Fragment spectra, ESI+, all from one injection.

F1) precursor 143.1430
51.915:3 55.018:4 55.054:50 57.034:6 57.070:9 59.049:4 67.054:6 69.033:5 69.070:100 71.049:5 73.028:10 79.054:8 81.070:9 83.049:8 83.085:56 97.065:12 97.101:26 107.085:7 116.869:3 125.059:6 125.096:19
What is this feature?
C9H19O+; most likely C9H18O as [M+H]+. No structure assigned. Estimated probability 0.95. RT 1.0 min.
Peak formulas, by exact mass: 55.054 C4H7+ (loss of C5H12O); 57.034 C3H5O+ (loss of C6H14); 57.070 C4H9+ (loss of C5H10O); 67.054 C5H7+ (loss of C4H12O); 69.070 C5H9+ (loss of C4H10O); 71.049 C4H7O+ (loss of C5H12); 81.070 C6H9+ (loss of C3H10O); 83.085 C6H11+ (loss of C3H8O); 97.101 C7H13+ (loss of C2H6O)

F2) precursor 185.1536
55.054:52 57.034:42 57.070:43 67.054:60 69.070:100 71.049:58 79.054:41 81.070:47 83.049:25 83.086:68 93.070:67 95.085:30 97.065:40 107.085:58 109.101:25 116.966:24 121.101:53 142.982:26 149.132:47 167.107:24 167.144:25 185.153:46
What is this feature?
C11H21O2+; most likely C11H20O2 as [M+H]+. No structure assigned. Estimated probability 0.72. RT 1.2 min.
Peak formulas, by exact mass: 55.054 C4H7+; 57.034 C3H5O+; 57.070 C4H9+; 67.054 C5H7+; 69.070 C5H9+; 71.049 C4H7O+; 79.054 C6H7+; 81.070 C6H9+; 83.049 C5H7O+; 83.086 C6H11+; 93.070 C7H9+ (loss of C4H12O2); 95.085 C7H11+ (loss of C4H10O2); 97.065 C6H9O+ (loss of C5H12O); 107.085 C8H11+ (loss of C3H10O2); 109.101 C8H13+ (loss of C3H8O2); 121.101 C9H13+ (loss of C2H8O2); 149.132 C11H17+ (loss of 2 H2O); 167.144 C11H19O+ (loss of H2O); 185.153 precursor

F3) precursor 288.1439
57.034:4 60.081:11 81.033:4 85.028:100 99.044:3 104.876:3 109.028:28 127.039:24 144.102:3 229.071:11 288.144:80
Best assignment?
Ion formula C13H22NO6+; adduct and structure open. Estimated probability 1.00. RT 1.3 min.
Peak formulas, by exact mass: 60.081 C3H10N+; 81.033 C5H5O+; 85.028 C4H5O2+; 109.028 C6H5O2+; 127.039 C6H7O3+; 229.071 C10H13O6+ (loss of C3H9N); 288.144 precursor

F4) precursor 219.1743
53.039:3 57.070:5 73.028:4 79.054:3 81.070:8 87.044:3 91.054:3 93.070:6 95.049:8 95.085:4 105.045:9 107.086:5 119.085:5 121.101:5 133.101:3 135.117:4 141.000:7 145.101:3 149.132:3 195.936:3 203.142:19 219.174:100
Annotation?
Ion formula C15H23O+; adduct and structure open. Estimated probability 1.00. RT 1.7 min.
Structure candidates, most likely first: 3,5-Di-tert-butyl-4-hydroxybenzyl alcohol, CC(C)(C)c1cc(CO)cc(C(C)(C)C)c1O as [M+H-H2O]+: 19%; Muurolladie-3-One, CC1=CC2C(CC1=O)C(C)=CCC2C(C)C as [M+H]+: 4%; something else: 77%
Peak formulas, by exact mass: 53.039 C4H5+; 57.070 C4H9+; 79.054 C6H7+; 81.070 C6H9+; 91.054 C7H7+; 93.070 C7H9+; 95.049 C6H7O+; 95.085 C7H11+; 107.086 C8H11+; 119.085 C9H11+; 121.101 C9H13+ (loss of C6H10O); 133.101 C10H13+ (loss of C5H10O); 135.117 C10H15+ (loss of C5H8O); 145.101 C11H13+ (loss of C4H10O); 149.132 C11H17+ (loss of C4H6O); 203.142 C14H19O+ (loss of CH4); 219.174 precursor

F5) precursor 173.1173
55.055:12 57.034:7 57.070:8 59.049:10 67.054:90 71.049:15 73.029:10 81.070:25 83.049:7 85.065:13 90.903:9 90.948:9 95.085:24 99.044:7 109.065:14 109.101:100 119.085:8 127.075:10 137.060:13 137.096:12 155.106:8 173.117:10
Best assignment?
Ion formula C9H17O3+; adduct and structure open. Estimated probability 1.00. RT 1.8 min.
Peak formulas, by exact mass: 55.055 C4H7+; 57.034 C3H5O+; 57.070 C4H9+; 59.049 C3H7O+; 67.054 C5H7+; 71.049 C4H7O+; 73.029 C3H5O2+; 81.070 C6H9+ (loss of C3H8O3); 83.049 C5H7O+ (loss of C4H10O2); 85.065 C5H9O+ (loss of C4H8O2); 95.085 C7H11+ (loss of C2H6O3); 99.044 C5H7O2+ (loss of C4H10O); 109.065 C7H9O+ (loss of C2H8O2); 109.101 C8H13+ (loss of CH2O2 + H2O); 119.085 C9H11+ (loss of 3 H2O); 127.075 C7H11O2+ (loss of C2H6O); 137.096 C9H13O+ (loss of 2 H2O); 155.106 C9H15O2+ (loss of H2O); 173.117 precursor

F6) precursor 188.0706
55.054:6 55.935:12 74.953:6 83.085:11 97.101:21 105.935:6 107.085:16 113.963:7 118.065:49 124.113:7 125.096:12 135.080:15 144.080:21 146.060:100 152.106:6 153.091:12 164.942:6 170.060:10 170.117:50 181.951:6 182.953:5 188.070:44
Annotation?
Ion formula C11H10NO2+; adduct and structure open. Estimated probability 1.00. RT 2.0 min.
Peak formulas, by exact mass: 118.065 C8H8N+ (loss of C3H2O2); 144.080 C10H10N+ (loss of CO2); 146.060 C9H8NO+ (loss of C2H2O); 170.060 C11H8NO+ (loss of H2O); 188.070 precursor

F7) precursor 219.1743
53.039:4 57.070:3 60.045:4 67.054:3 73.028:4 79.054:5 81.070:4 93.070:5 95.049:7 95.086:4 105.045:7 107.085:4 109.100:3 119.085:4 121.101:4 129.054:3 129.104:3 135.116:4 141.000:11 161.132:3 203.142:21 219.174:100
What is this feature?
Ion formula C15H23O+; adduct and structure open. Estimated probability 1.00. RT 2.3 min.
Structure candidates, most likely first: 3,5-Di-tert-butyl-4-hydroxybenzyl alcohol, CC(C)(C)c1cc(CO)cc(C(C)(C)C)c1O as [M+H-H2O]+: 19%; Muurolladie-3-One, CC1=CC2C(CC1=O)C(C)=CCC2C(C)C as [M+H]+: 4%; something else: 77%
Peak formulas, by exact mass: 53.039 C4H5+; 57.070 C4H9+; 67.054 C5H7+; 79.054 C6H7+; 81.070 C6H9+; 93.070 C7H9+; 95.049 C6H7O+; 95.086 C7H11+; 107.085 C8H11+; 109.100 C8H13+; 119.085 C9H11+; 121.101 C9H13+ (loss of C6H10O); 135.116 C10H15+ (loss of C5H8O); 161.132 C12H17+ (loss of C3H6O); 203.142 C14H19O+ (loss of CH4); 219.174 precursor

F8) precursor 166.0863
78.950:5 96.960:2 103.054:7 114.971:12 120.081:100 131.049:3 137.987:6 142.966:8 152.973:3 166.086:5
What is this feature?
Ion formula C9H12NO2+; adduct and structure open. Estimated probability 1.00. RT 2.4 min.
Peak formulas, by exact mass: 103.054 C8H7+ (loss of CH5NO2); 120.081 C8H10N+ (loss of CH2O2); 166.086 precursor

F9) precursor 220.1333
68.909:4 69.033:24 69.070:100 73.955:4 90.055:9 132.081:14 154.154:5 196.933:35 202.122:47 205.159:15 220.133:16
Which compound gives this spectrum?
Ion formula C13H18NO2+; adduct and structure open. Estimated probability 0.90. RT 2.9 min.
Peak formulas, by exact mass: 69.033 C4H5O+; 69.070 C5H9+; 90.055 C3H8NO2+; 132.081 C9H10N+ (loss of C4H8O2); 202.122 C13H16NO+ (loss of H2O); 220.133 precursor

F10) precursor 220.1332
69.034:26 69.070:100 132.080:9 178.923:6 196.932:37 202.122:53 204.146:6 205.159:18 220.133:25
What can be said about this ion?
Ion formula C13H18NO2+; adduct and structure open. Estimated probability 0.90. RT 3.3 min.
Peak formulas, by exact mass: 69.034 C4H5O+; 69.070 C5H9+; 132.080 C9H10N+ (loss of C4H8O2); 202.122 C13H16NO+ (loss of H2O); 220.133 precursor

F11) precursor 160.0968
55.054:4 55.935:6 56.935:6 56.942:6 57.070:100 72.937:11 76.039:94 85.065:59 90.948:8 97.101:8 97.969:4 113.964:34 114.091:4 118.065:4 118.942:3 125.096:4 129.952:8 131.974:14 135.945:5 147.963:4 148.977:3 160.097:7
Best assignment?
C7H14NO3+; most likely C7H13NO3 as [M+H]+. No structure assigned. Estimated probability 0.99. RT 3.4 min.
Structure candidates for C7H13NO3 [M+H]+, most likely first: Gly-C5:0, CCCCC(=O)NCC(=O)O: 30%; Isovalerylglycine, CC(C)CC(=O)NCC(=O)O: 15%; 2-methylbutyrylglycine, CCC(C)C(=O)NCC(=O)O: 5%; something else: 50%
Peak formulas, by exact mass: 57.070 C4H9+; 76.039 C2H6NO2+ (loss of C5H8O); 85.065 C5H9O+ (loss of C2H5NO2); 160.097 precursor

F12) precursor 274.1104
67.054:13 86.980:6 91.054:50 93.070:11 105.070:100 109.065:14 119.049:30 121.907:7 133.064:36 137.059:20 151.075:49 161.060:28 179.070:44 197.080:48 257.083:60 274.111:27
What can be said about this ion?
Tentative composition C12H20NO4S+. Estimated probability 0.80. RT 3.6 min.
Peak formulas, by exact mass: 67.054 C5H7+; 91.054 C7H7+; 93.070 C7H9+; 105.070 C8H9+; 109.065 C7H9O+; 119.049 C8H7O+; 133.064 C9H9O+; 137.059 C8H9O2+; 151.075 C9H11O2+; 161.060 C10H9O2+; 179.070 C10H11O3+ (loss of C2H9NOS); 257.083 C12H17O4S+ (loss of NH3); 274.111 precursor

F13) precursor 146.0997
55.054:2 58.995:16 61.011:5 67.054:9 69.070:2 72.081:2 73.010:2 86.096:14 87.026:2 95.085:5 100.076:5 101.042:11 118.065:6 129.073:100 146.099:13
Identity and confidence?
C7H16NS+; most likely C7H15NS as [M+H]+. No structure assigned. Estimated probability 0.97. RT 3.6 min.
Structure candidates for C7H15NS [M+H]+, most likely first: 2-(thian-4-yl)ethanamine, NCCC1CCSCC1: 11%; 2-(thian-3-yl)ethanamine, NCCC1CCCSC1: 6%; something else: 83%
Peak formulas, by exact mass: 58.995 C2H3S+ (loss of C5H13N); 61.011 C2H5S+ (loss of C5H11N); 67.054 C5H7+ (loss of C2H9NS); 86.096 C5H12N+ (loss of C2H4S); 95.085 C7H11+ (loss of H5NS); 101.042 C5H9S+ (loss of C2H7N); 129.073 C7H13S+ (loss of NH3); 146.099 precursor

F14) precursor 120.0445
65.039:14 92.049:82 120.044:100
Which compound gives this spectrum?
C7H6NO+; most likely C7H5NO as [M+H]+. No structure assigned. Estimated probability 0.99. RT 3.9 min.
Structure candidates for C7H5NO [M+H]+, most likely first: 2-Hydroxybenzonitrile, N#Cc1ccccc1O: 42%; 4-Hydroxybenzonitrile, N#Cc1ccc(O)cc1: 16%; Anthranil, c1ccc2nocc2c1: 3%; something else: 39%
Peak formulas, by exact mass: 65.039 C5H5+ (loss of C2HNO); 92.049 C6H6N+ (loss of CO); 120.044 precursor

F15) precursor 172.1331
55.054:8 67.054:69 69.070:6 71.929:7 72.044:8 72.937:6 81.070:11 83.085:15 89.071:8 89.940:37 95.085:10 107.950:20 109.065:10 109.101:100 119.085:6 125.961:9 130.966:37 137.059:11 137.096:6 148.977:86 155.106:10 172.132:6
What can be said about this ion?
Ion formula C9H18NO2+; adduct and structure open. Estimated probability 0.92. RT 4.2 min.
Peak formulas, by exact mass: 55.054 C4H7+; 67.054 C5H7+; 69.070 C5H9+; 81.070 C6H9+ (loss of C3H9NO2); 83.085 C6H11+ (loss of C3H7NO2); 95.085 C7H11+ (loss of C2H7NO2); 109.065 C7H9O+ (loss of C2H9NO); 109.101 C8H13+ (loss of CH5NO2); 119.085 C9H11+ (loss of 2 H2O + NH3); 137.096 C9H13O+ (loss of H2O + NH3); 155.106 C9H15O2+ (loss of NH3); 172.132 precursor

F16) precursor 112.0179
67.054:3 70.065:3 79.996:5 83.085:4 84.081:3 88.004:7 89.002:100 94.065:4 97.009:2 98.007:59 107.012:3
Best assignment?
No confident match or formula. RT 4.9 min.

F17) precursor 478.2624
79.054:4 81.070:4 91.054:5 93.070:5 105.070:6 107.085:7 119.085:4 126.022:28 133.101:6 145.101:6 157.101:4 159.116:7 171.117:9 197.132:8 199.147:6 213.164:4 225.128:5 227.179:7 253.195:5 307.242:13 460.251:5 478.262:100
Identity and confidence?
Ion formula C26H40NO5S+; adduct and structure open. Likely class: Steroids and steroid derivatives. Estimated probability 0.93. RT 5.0 min.
Peak formulas, by exact mass: 79.054 C6H7+; 81.070 C6H9+; 91.054 C7H7+; 93.070 C7H9+; 105.070 C8H9+; 107.085 C8H11+; 119.085 C9H11+; 126.022 C2H8NO3S+; 133.101 C10H13+; 145.101 C11H13+; 157.101 C12H13+; 159.116 C12H15+; 171.117 C13H15+; 197.132 C15H17+; 199.147 C15H19+; 213.164 C16H21+; 225.128 C16H17O+; 227.179 C17H23+; 253.195 C19H25+; 307.242 C23H31+; 460.251 C26H38NO4S+ (loss of H2O); 478.262 precursor

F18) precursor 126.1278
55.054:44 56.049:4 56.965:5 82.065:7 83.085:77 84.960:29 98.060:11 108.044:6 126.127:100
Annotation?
Ion formula C8H16N+; adduct and structure open. Estimated probability 0.99. RT 5.2 min.
Peak formulas, by exact mass: 55.054 C4H7+ (loss of C4H9N); 56.049 C3H6N+ (loss of C5H10); 82.065 C5H8N+ (loss of C3H8); 83.085 C6H11+ (loss of C2H5N); 126.127 precursor

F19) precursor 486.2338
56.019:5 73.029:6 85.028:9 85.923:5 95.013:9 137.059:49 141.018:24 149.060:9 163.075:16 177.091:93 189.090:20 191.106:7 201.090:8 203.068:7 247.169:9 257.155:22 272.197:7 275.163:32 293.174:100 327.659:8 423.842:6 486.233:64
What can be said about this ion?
C23H36NO10+; most likely C23H32O10 as [M+NH4]+. No structure assigned. Estimated probability 0.94. RT 5.2 min.
Peak formulas, by exact mass: 73.029 C3H5O2+; 85.028 C4H5O2+; 95.013 C5H3O2+; 137.059 C8H9O2+; 141.018 C6H5O4+; 149.060 C9H9O2+; 163.075 C10H11O2+; 177.091 C11H13O2+; 189.090 C12H13O2+; 191.106 C12H15O2+; 201.090 C13H13O2+; 247.169 C16H23O2+; 275.163 C17H23O3+; 293.174 C17H25O4+; 486.233 precursor

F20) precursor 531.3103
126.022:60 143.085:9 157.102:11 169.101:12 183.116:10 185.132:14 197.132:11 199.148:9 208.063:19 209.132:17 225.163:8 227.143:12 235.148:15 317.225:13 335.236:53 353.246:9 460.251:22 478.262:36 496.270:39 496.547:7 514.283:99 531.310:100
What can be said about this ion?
C26H47N2O7S+; most likely C26H43NO7S as [M+NH4]+. No structure assigned. Estimated probability 0.89. RT 5.2 min.
Structure candidates for C26H43NO7S [M+NH4]+, most likely first: 7-oxo-taurodeoxycholate, CC(CCC(=O)NCCS(=O)(=O)O)C1CCC2C3C(=O)CC4CC(O)CCC4(C)C3CC(O)C12C: 38%; CC(CCC(=O)NCCS(=O)(=O)O)C1CCC23C4C(CC(O)C12C)C1(C)CCC(O)CC1CC43O: 3%; something else: 59%
Peak formulas, by exact mass: 126.022 C2H8NO3S+; 143.085 C11H11+; 157.102 C12H13+; 169.101 C13H13+; 183.116 C14H15+; 185.132 C14H17+; 197.132 C15H17+; 199.148 C15H19+; 225.163 C17H21+; 227.143 C16H19O+; 460.251 C26H38NO4S+ (loss of H9NO3); 478.262 C26H40NO5S+ (loss of 2 H2O + NH3); 514.283 C26H44NO7S+ (loss of NH3); 531.310 precursor

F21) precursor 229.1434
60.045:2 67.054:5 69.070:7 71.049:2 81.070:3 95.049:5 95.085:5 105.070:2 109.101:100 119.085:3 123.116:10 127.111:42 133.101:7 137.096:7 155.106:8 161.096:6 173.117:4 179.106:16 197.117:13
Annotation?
C12H21O4+; most likely C12H20O4 as [M+H]+. No structure assigned. Estimated probability 0.99. RT 5.2 min.
Peak formulas, by exact mass: 67.054 C5H7+; 69.070 C5H9+; 95.049 C6H7O+; 95.085 C7H11+; 109.101 C8H13+; 123.116 C9H15+; 127.111 C8H15O+; 133.101 C10H13+ (loss of C2H8O4); 137.096 C9H13O+ (loss of C3H8O3); 155.106 C9H15O2+ (loss of C3H6O2); 161.096 C11H13O+ (loss of CH8O3); 173.117 C9H17O3+ (loss of C3H4O); 179.106 C11H15O2+ (loss of CH6O2); 197.117 C11H17O3+ (loss of CH4O)

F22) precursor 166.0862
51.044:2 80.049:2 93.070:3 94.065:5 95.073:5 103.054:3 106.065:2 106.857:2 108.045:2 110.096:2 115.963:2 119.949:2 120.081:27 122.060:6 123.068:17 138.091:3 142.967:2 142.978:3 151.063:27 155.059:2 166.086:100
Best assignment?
Ion formula C9H12NO2+; adduct and structure open. Estimated probability 0.99. RT 5.3 min.
Peak formulas, by exact mass: 80.049 C5H6N+ (loss of C4H6O2); 93.070 C7H9+ (loss of C2H3NO2); 94.065 C6H8N+ (loss of C3H4O2); 103.054 C8H7+ (loss of CH5NO2); 106.065 C7H8N+ (loss of C2H4O2); 108.045 C6H6NO+ (loss of C3H6O); 110.096 C7H12N+ (loss of C2O2); 120.081 C8H10N+ (loss of CH2O2); 122.060 C7H8NO+ (loss of C2H4O); 123.068 C7H9NO+•; 138.091 C8H12NO+ (loss of CO); 151.063 C8H9NO2+•; 166.086 precursor

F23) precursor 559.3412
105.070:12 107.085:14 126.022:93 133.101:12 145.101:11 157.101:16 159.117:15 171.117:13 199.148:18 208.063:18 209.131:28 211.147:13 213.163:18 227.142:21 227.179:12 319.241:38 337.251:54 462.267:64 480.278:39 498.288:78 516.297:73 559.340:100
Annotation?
Level 3: related to the [M+NH4]+ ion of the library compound, CC(CCC(=O)O)C1CCC2C3C(O)CC4CC(NCCS(=O)(=O)O)CCC4(C)C3CC(O)C12C, with +C2H2 (+26.0157 Da). That gives C28H47NO7S ([M+NH4]+). Likely change: C2H2 more (two carbons and a double bond). The formula is firmer than the structure. RT 5.3 min.
Peak formulas, by exact mass: 105.070 C8H9+; 107.085 C8H11+; 126.022 C2H8NO3S+; 133.101 C10H13+; 145.101 C11H13+; 157.101 C12H13+; 159.117 C12H15+; 171.117 C13H15+; 199.148 C15H19+; 211.147 C16H19+; 213.163 C16H21+; 227.142 C16H19O+; 227.179 C17H23+; 319.241 C16H35N2O2S+; 337.251 C16H37N2O3S+; 462.267 C26H40NO4S+ (loss of C2H11NO3); 480.278 C26H42NO5S+ (loss of C2H9NO2); 498.288 C26H44NO6S+ (loss of C2H7NO); 516.297 C26H46NO7S+ (loss of C2H5N); 559.340 precursor

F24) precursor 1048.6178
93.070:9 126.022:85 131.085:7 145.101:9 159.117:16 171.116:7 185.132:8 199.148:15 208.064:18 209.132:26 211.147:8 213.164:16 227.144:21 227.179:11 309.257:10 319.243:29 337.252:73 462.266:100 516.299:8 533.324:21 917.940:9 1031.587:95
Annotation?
Ion formula C52H94N3O14S2+; adduct and structure open. This ion alone may not settle the call. Estimated probability 0.98. RT 5.3 min.
Peak formulas, by exact mass: 93.070 C7H9+; 126.022 C2H8NO3S+; 131.085 C10H11+; 145.101 C11H13+; 159.117 C12H15+; 171.116 C13H15+; 185.132 C14H17+; 199.148 C15H19+; 208.064 C7H14NO4S+; 211.147 C16H19+; 213.164 C16H21+; 227.144 C16H19O+; 227.179 C17H23+; 309.257 C23H33+; 1031.587 C52H91N2O14S2+ (loss of NH3)

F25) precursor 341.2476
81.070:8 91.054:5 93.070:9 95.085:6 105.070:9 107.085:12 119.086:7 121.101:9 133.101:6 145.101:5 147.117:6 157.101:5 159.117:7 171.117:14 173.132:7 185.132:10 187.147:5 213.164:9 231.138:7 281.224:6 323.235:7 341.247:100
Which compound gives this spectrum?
Ion formula C23H33O2+; adduct and structure open. Likely class: Steroids and steroid derivatives. Estimated probability 1.00. RT 5.8 min.
Peak formulas, by exact mass: 81.070 C6H9+; 91.054 C7H7+; 93.070 C7H9+; 95.085 C7H11+; 105.070 C8H9+; 107.085 C8H11+; 119.086 C9H11+; 121.101 C9H13+; 133.101 C10H13+; 145.101 C11H13+; 147.117 C11H15+; 157.101 C12H13+; 159.117 C12H15+; 171.117 C13H15+; 173.132 C13H17+; 185.132 C14H17+; 187.147 C14H19+; 213.164 C16H21+; 231.138 C15H19O2+; 341.247 precursor

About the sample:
Source: Mus musculus
Instrument: Q Exactive
Study: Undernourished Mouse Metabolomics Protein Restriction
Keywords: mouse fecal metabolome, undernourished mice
